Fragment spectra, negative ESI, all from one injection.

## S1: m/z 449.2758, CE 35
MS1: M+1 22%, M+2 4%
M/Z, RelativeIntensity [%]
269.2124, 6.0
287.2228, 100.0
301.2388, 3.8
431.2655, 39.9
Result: C22H41O9-; most likely C22H42O9 as [M-H]-. No structure assigned. Confidence 0.99. Eluted at 53.7 min.
Peak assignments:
269.2124 C16H29O3-
287.2228 C16H31O4-
431.2655 C22H39O8-

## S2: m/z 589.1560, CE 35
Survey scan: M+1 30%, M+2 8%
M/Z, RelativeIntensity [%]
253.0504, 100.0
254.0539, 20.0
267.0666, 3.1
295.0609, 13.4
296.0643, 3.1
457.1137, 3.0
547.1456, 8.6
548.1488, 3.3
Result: C28H29O14-; most likely C28H30O14 as [M-H]-. No structure assigned. Confidence 0.98. Eluted at 53.9 min.
Peak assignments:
253.0504 C15H9O4-
295.0609 C17H11O5-
547.1456 C26H27O13-

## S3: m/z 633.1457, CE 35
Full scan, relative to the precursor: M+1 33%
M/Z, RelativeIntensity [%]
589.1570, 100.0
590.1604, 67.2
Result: Ion formula C29H29O16-; adduct and structure open. Confidence 0.91. Eluted at 53.9 min.
Peak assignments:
589.1570 C28H29O14-

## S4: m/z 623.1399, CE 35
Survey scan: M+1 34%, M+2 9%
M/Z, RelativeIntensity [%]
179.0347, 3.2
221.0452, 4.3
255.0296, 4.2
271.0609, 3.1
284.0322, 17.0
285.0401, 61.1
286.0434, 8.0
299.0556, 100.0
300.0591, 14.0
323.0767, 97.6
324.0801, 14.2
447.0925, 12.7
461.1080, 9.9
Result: Ion formula C31H27O14-; adduct and structure open. Class: Flavonoids. Confidence 0.99. Eluted at 55.0 min.
Peak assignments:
221.0452 C11H9O5-
284.0322 C15H8O6-•
285.0401 C15H9O6-
299.0556 C16H11O6-
323.0767 C15H15O8-
447.0925 C21H19O11-
461.1080 C22H21O11-

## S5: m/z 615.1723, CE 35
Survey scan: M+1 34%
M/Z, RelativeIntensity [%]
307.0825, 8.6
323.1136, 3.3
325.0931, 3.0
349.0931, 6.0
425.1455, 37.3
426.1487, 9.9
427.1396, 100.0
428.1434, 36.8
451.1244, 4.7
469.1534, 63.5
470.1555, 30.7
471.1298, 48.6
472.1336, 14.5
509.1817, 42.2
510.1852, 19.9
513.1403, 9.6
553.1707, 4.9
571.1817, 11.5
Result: C30H31O14-; most likely C30H32O14 as [M-H]-. No structure assigned. Confidence 0.93. Eluted at 55.6 min.
Peak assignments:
307.0825 C15H15O7-
349.0931 C17H17O8-
425.1455 C20H25O10-
427.1396 C23H23O8-
451.1244 C21H23O11-
471.1298 C24H23O10-
509.1817 C28H29O9-
513.1403 C26H25O11-
553.1707 C29H29O11-
571.1817 C29H31O12-

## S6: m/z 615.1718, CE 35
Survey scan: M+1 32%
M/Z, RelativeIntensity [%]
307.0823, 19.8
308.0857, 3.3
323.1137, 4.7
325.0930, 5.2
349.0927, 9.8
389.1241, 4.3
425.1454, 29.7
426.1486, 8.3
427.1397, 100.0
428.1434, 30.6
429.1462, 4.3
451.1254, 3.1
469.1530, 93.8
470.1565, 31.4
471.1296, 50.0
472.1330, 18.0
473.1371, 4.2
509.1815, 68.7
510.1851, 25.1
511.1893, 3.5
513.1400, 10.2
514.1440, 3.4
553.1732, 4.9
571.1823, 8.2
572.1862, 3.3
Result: C30H31O14-; most likely C30H32O14 as [M-H]-. No structure assigned. Confidence 0.93. Eluted at 56.0 min.
Peak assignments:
307.0823 C15H15O7-
323.1137 C16H19O7-
325.0930 C15H17O8-
349.0927 C17H17O8-
389.1241 C20H21O8-
425.1454 C20H25O10-
427.1397 C23H23O8-
471.1296 C24H23O10-
509.1815 C28H29O9-
513.1400 C26H25O11-
553.1732 C29H29O11-
571.1823 C29H31O12-

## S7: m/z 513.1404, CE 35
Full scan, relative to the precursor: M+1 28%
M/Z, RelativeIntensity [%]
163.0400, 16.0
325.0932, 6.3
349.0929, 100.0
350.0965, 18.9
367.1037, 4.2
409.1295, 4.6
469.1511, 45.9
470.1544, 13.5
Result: C26H25O11-; most likely C26H26O11 as [M-H]-. No structure assigned. Confidence 0.98. Eluted at 56.3 min.
Peak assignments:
163.0400 C9H7O3-
325.0932 C15H17O8-
349.0929 C17H17O8-
367.1037 C17H19O9-
409.1295 C23H21O7-
469.1511 C25H25O9-

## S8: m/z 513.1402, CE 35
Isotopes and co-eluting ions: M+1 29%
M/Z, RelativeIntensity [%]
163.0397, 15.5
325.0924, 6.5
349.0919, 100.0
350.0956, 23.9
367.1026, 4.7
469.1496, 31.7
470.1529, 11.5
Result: Ion formula C26H25O11-; adduct and structure open. Confidence 0.99. Eluted at 57.2 min.
Peak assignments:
163.0397 C9H7O3-
325.0924 C15H17O8-
349.0919 C17H17O8-
367.1026 C17H19O9-
469.1496 C25H25O9-

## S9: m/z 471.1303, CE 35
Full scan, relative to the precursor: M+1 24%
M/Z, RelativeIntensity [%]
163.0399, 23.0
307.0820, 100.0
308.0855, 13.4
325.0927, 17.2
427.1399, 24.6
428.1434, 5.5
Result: Ion formula C24H23O10-; adduct and structure open. Confidence 1.00. Eluted at 57.4 min.
Peak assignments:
163.0399 C9H7O3-
307.0820 C15H15O7-
325.0927 C15H17O8-
427.1399 C23H23O8-

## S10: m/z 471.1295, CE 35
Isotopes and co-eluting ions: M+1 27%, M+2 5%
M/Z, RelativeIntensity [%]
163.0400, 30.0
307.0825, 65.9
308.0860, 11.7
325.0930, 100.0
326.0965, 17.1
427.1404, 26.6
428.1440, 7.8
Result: Ion formula C24H23O10-; adduct and structure open. Confidence 1.00. Eluted at 58.7 min.
Peak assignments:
163.0400 C9H7O3-
307.0825 C15H15O7-
325.0930 C15H17O8-
427.1404 C23H23O8-

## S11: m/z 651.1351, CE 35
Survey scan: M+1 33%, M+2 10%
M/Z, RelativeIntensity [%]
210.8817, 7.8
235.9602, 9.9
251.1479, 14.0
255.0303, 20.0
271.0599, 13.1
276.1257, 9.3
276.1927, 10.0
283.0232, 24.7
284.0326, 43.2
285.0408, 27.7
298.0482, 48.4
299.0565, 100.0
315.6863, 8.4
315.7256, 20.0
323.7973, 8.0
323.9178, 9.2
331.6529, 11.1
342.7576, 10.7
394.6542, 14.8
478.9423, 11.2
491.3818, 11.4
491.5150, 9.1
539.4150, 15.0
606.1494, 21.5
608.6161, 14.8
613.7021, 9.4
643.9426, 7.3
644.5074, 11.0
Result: Ion formula C32H27O15-; adduct and structure open. Confidence 0.91. Eluted at 61.4 min.
Peak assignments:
284.0326 C15H8O6-•
285.0408 C15H9O6-
298.0482 C16H10O6-•
299.0565 C16H11O6-

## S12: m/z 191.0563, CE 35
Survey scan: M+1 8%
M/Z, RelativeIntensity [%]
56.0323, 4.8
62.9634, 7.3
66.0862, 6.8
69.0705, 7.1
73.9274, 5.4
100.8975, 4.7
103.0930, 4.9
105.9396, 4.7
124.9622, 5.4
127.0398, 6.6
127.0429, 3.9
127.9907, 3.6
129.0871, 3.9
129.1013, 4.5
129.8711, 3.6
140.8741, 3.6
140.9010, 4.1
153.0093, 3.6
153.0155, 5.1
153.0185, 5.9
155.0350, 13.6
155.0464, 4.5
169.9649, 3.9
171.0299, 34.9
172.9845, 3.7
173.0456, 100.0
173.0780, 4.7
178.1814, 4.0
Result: C7H11O6-; most likely C7H12O6 as [M-H]-. No structure assigned. Confidence 0.90. Eluted at 71.6 min.
Peak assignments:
69.0705 C5H9-
127.0398 C6H7O3-
155.0350 C7H7O4-
173.0456 C7H9O5-
Structure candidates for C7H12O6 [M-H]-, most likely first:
32% Quinic acid, O=C(O)C1(O)CC(O)C(O)C(O)C1
68% something else

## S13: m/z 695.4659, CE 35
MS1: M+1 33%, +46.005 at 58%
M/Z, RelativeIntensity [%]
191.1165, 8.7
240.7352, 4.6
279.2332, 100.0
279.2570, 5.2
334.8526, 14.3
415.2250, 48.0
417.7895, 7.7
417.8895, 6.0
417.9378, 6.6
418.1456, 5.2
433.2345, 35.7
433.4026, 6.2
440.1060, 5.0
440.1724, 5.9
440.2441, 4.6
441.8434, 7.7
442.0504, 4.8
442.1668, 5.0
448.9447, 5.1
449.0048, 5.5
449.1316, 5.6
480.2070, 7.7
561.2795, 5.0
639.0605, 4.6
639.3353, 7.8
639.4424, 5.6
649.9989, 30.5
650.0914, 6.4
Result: Ion formula C39H68O8P-; adduct and structure open. Class: Glycerophospholipids. Confidence 0.96. Eluted at 73.0 min.
Peak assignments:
279.2332 C18H31O2-
415.2250 C21H36O6P-
433.2345 C21H38O7P-
639.4424 C36H64O7P-

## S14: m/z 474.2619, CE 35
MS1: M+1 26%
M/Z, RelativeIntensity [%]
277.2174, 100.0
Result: Level 3: LPE 18:3 | C23H42NO7P | [M-H]-. The chain is known only by its carbons and double bonds. Eluted at 73.9 min.
Peak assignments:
277.2174 C18H29O2-

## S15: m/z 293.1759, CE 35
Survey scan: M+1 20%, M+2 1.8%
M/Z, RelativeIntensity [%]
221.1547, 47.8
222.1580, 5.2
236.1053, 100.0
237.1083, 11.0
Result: C17H25O4-; most likely C17H26O4 as [M-H]-. No structure assigned. Confidence 0.97. Eluted at 74.2 min.
Peak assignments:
221.1547 C14H21O2-
236.1053 C13H16O4-•

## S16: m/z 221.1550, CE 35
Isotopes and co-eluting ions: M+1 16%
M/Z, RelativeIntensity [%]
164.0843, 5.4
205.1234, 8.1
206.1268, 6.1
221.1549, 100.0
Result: C14H21O2-; most likely C14H22O2 as [M-H]-. No structure assigned. Class: Benzene and substituted derivatives. Confidence 0.99. Eluted at 74.5 min.
Peak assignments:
164.0843 C10H12O2-•
205.1234 C13H17O2-
221.1549 C14H21O2- (precursor)
Structure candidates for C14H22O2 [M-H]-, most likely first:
33% 2,5-Di-tert-butylhydroquinone, CC(C)(C)c1cc(O)c(C(C)(C)C)cc1O
21% 2,6-Di-tert-butylhydroquinone, CC(C)(C)c1cc(O)cc(C(C)(C)C)c1O
5% 3,5-ditert-butylbenzene-1,2-diol, CC(C)(C)c1cc(O)c(O)c(C(C)(C)C)c1
41% something else

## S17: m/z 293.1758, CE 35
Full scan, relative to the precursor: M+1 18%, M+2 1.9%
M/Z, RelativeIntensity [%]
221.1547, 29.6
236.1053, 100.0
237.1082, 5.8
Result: C17H25O4-; most likely C17H26O4 as [M-H]-. No structure assigned. Confidence 0.97. Eluted at 74.5 min.
Peak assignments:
221.1547 C14H21O2-
236.1053 C13H16O4-•

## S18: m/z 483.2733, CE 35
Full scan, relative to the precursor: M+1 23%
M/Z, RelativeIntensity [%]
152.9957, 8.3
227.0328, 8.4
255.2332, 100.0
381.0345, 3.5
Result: Fragments are those of a lysophosphatidylglycerol. Mass fits LPG 16:0, C22H45O9P, as [M-H]-. Eluted at 77.0 min.
Peak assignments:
152.9957 C3H6O5P-
227.0328 C6H12O7P-
255.2332 C16H31O2-

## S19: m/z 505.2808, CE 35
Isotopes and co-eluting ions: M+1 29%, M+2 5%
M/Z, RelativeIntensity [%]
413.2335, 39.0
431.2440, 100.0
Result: Ion formula C28H41O8-; adduct and structure open. Confidence 0.98. Eluted at 77.3 min.
Peak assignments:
413.2335 C25H33O5-
431.2440 C25H35O6-

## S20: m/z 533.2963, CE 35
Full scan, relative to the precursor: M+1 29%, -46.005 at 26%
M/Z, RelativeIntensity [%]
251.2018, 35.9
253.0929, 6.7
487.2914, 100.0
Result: Ion formula C26H45O11-; adduct and structure open. Confidence 0.97. Eluted at 78.0 min.
Peak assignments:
251.2018 C16H27O2-
253.0929 C9H17O8-
487.2914 C25H43O9-

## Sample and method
Listed for the study as a whole: Petroselinum crispum, blank sample
Acquired on: LTQ-FT (Thermo Fisher Scientific)
This injection: organism: Petroselinum crispum; cultivar: Paramount; tissue: shoot; treatment: greenhouse grown, 34S labeled
Data set: LC-MS analysis of parsley
